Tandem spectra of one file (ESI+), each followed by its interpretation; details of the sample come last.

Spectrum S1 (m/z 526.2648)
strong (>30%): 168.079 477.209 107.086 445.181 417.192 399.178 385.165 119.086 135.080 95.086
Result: C26H40NO10+; most likely C26H36O10 as [M+NH4]+. No structure assigned. (p = 0.96). Elutes at 577 s.
Annotated peaks: 417.192 = C23H29O7+ | 168.079 = C9H12O3+• | 135.080 = C9H11O+ | 119.086 = C9H11+ | 107.086 = C8H11+ | 95.086 = C7H11+

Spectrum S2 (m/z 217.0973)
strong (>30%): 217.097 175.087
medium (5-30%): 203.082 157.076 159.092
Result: C12H13N2O2+; most likely C12H12N2O2 as [M+H]+. No structure assigned. Likely class: Diazanaphthalenes. (p = 0.99). Elutes at 444 s.
Annotated peaks: 217.097 = C12H13N2O2+ precursor | 203.082 = C11H11N2O2+ (loss of CH2) | 175.087 = C10H11N2O+ (loss of C2H2O) | 159.092 = C10H11N2+ (loss of C2H2O2) | 157.076 = C10H9N2+ (loss of C2H4O2)

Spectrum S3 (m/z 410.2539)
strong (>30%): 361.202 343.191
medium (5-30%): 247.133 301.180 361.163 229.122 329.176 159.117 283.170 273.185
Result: C22H36NO6+; most likely C22H32O6 as [M+NH4]+. No structure assigned. (p = 0.98). Elutes at 593 s.
Annotated peaks: 361.202 = C21H29O5+ (loss of CH7NO) | 343.191 = C21H27O4+ (loss of CH9NO2) | 329.176 = C20H25O4+ (loss of C2H11NO2) | 301.180 = C19H25O3+ | 283.170 = C19H23O2+ | 273.185 = C18H25O2+ | 247.133 = C15H19O3+ | 159.117 = C12H15+

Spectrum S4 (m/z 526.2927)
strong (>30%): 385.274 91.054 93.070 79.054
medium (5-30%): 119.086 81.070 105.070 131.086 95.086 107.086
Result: lysophosphatidylethanolamine; LPE 22:6; C27H44NO7P; [M+H]+. Elutes at 589 s.
Annotated peaks: 385.274 = C25H37O3+ | 131.086 = C10H11+ | 119.086 = C9H11+ | 107.086 = C8H11+ | 105.070 = C8H9+ | 95.086 = C7H11+ | 93.070 = C7H9+ | 91.054 = C7H7+ | 81.070 = C6H9+ | 79.054 = C6H7+

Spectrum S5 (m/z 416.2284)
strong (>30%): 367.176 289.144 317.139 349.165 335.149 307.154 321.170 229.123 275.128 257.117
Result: C20H34NO8+; most likely C20H30O8 as [M+NH4]+. No structure assigned. (p = 0.97). Elutes at 529 s.
Annotated peaks: 367.176 = C19H27O7+ (loss of CH7NO) | 349.165 = C19H25O6+ (loss of CH9NO2) | 335.149 = C18H23O6+ (loss of C2H11NO2) | 321.170 = C18H25O5+ (loss of C2H9NO3) | 317.139 = C18H21O5+ (loss of C2H13NO3) | 307.154 = C17H23O5+ | 289.144 = C17H21O4+

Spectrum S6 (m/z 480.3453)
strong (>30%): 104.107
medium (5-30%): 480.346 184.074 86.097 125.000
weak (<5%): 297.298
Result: The ion is C24H51NO6P+. Likely class: Glycerophospholipids. (p = 1.00). Elutes at 598 s.
Annotated peaks: 480.346 = C24H51NO6P+ precursor | 184.074 = C5H15NO4P+ | 125.000 = C2H6O4P+ | 104.107 = C5H14NO+ | 86.097 = C5H12N+

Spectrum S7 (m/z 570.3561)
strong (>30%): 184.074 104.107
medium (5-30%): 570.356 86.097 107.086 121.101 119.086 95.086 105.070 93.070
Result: [M+H]+ of LPC 22:5, C30H52NO7P (rule-based lipid annotation). Elutes at 599 s.
Annotated peaks: 570.356 = C30H53NO7P+ precursor | 184.074 = C5H15NO4P+ | 121.101 = C9H13+ | 119.086 = C9H11+ | 107.086 = C8H11+ | 105.070 = C8H9+ | 104.107 = C5H14NO+ | 95.086 = C7H11+ | 93.070 = C7H9+ | 86.097 = C5H12N+

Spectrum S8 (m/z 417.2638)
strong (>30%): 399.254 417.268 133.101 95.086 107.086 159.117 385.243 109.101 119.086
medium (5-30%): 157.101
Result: No annotation. Elutes at 622 s.

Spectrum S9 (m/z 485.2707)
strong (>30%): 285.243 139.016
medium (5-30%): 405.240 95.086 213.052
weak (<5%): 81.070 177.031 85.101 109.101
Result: Unassigned. Elutes at 569 s.

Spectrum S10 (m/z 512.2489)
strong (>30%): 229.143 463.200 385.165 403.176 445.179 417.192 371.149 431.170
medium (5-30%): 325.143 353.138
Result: C25H38NO10+; most likely C25H34O10 as [M+NH4]+. No structure assigned. (p = 0.95). Elutes at 534 s.
Annotated peaks: 431.170 = C23H27O8+ (loss of C2H11NO2) | 417.192 = C23H29O7+ (loss of C2H9NO3) | 403.176 = C22H27O7+ | 385.165 = C22H25O6+ | 229.143 = C12H21O4+

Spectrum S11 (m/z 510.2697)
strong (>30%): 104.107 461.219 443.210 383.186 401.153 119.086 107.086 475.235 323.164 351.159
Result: The ion is C26H40NO9+. (p = 1.00). Elutes at 556 s.
Annotated peaks: 475.235 = C26H35O8+ (loss of H2O + NH3) | 461.219 = C25H33O8+ (loss of CH7NO) | 383.186 = C23H27O5+ | 119.086 = C9H11+ | 107.086 = C8H11+

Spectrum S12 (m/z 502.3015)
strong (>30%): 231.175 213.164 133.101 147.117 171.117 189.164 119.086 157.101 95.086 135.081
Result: C25H44NO9+; most likely C25H40O9 as [M+NH4]+. No structure assigned. (p = 0.92). Elutes at 553 s.
Annotated peaks: 231.175 = C16H23O+ | 213.164 = C16H21+ | 189.164 = C14H21+ | 171.117 = C13H15+ | 157.101 = C12H13+ | 147.117 = C11H15+ | 135.081 = C9H11O+ | 133.101 = C10H13+ | 119.086 = C9H11+ | 95.086 = C7H11+

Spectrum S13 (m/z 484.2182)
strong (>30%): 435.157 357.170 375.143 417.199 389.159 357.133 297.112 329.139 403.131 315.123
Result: No confident match or formula. Elutes at 508 s.

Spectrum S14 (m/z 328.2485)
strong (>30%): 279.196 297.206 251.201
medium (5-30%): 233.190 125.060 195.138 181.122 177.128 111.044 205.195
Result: The ion is C18H34NO4+. (p = 1.00). Elutes at 621 s.
Annotated peaks: 297.206 = C17H29O4+ (loss of CH5N) | 279.196 = C17H27O3+ (loss of CH7NO) | 251.201 = C16H27O2+ (loss of C2H7NO2) | 233.190 = C16H25O+ (loss of C2H9NO3) | 205.195 = C15H25+ | 195.138 = C12H19O2+ | 181.122 = C11H17O2+ | 177.128 = C12H17O+ | 125.060 = C7H9O2+ | 111.044 = C6H7O2+

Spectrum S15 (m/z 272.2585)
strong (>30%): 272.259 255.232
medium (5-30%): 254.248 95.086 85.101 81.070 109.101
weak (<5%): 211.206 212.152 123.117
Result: C16H33NO2, [M+H]+: Myristoyl Ethanolamide or an isomer (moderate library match). CCCCCCCCCCCCCC(=O)NCCO The spectrum does not place double bonds or branches. Belongs to Organonitrogen compounds. Elutes at 620 s.
Annotated peaks: 272.259 = C16H34NO2+ precursor | 255.232 = C16H31O2+ (loss of NH3) | 254.248 = C16H32NO+ (loss of H2O) | 211.206 = C14H27O+ (loss of C2H7NO) | 123.117 = C9H15+ | 109.101 = C8H13+ | 95.086 = C7H11+ | 85.101 = C6H13+ | 81.070 = C6H9+

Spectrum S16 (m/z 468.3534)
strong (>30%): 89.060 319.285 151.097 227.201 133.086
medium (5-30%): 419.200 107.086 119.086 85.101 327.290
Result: C23H50NO8+; most likely C23H46O8 as [M+NH4]+. No structure assigned. (p = 0.92). Elutes at 612 s.
Annotated peaks: 327.290 = C20H39O3+ | 319.285 = C18H39O4+ | 227.201 = C14H27O2+ | 151.097 = C6H15O4+ | 133.086 = C6H13O3+ | 119.086 = C9H11+ | 107.086 = C8H11+ | 89.060 = C4H9O2+ | 85.101 = C6H13+

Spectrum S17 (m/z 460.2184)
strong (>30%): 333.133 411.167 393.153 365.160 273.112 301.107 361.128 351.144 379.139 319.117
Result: C21H34NO10+; most likely C21H30O10 as [M+NH4]+. No structure assigned. (p = 0.92). Elutes at 449 s.
Annotated peaks: 379.139 = C19H23O8+ (loss of C2H11NO2) | 365.160 = C19H25O7+ (loss of C2H9NO3) | 361.128 = C19H21O7+ (loss of C2H13NO3) | 351.144 = C18H23O7+ | 333.133 = C18H21O6+

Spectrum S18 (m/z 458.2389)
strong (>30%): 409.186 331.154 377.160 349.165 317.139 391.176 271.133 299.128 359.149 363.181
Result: C22H36NO9+; most likely C22H32O9 as [M+NH4]+. No structure assigned. (p = 0.90). Elutes at 540 s.
Annotated peaks: 409.186 = C21H29O8+ (loss of CH7NO) | 391.176 = C21H27O7+ (loss of CH9NO2) | 377.160 = C20H25O7+ (loss of C2H11NO2) | 363.181 = C20H27O6+ (loss of C2H9NO3) | 359.149 = C20H23O6+ (loss of C2H13NO3) | 349.165 = C19H25O6+ | 331.154 = C19H23O5+

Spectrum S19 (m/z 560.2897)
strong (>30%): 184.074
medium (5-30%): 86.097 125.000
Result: Not annotated. Elutes at 597 s.

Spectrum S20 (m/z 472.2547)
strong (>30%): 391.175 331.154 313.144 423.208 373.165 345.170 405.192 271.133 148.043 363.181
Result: The ion is C23H38NO9+. (p = 0.91). Elutes at 568 s.
Annotated peaks: 405.192 = C22H29O7+ (loss of CH9NO2) | 391.175 = C21H27O7+ (loss of C2H11NO2) | 373.165 = C21H25O6+ (loss of C2H13NO3) | 363.181 = C20H27O6+ | 345.170 = C20H25O5+

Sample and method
Source given for the study: Ocean Environmental Samples
Mass spectrometer: Q Exactive
Method: Q Exactive
Dataset: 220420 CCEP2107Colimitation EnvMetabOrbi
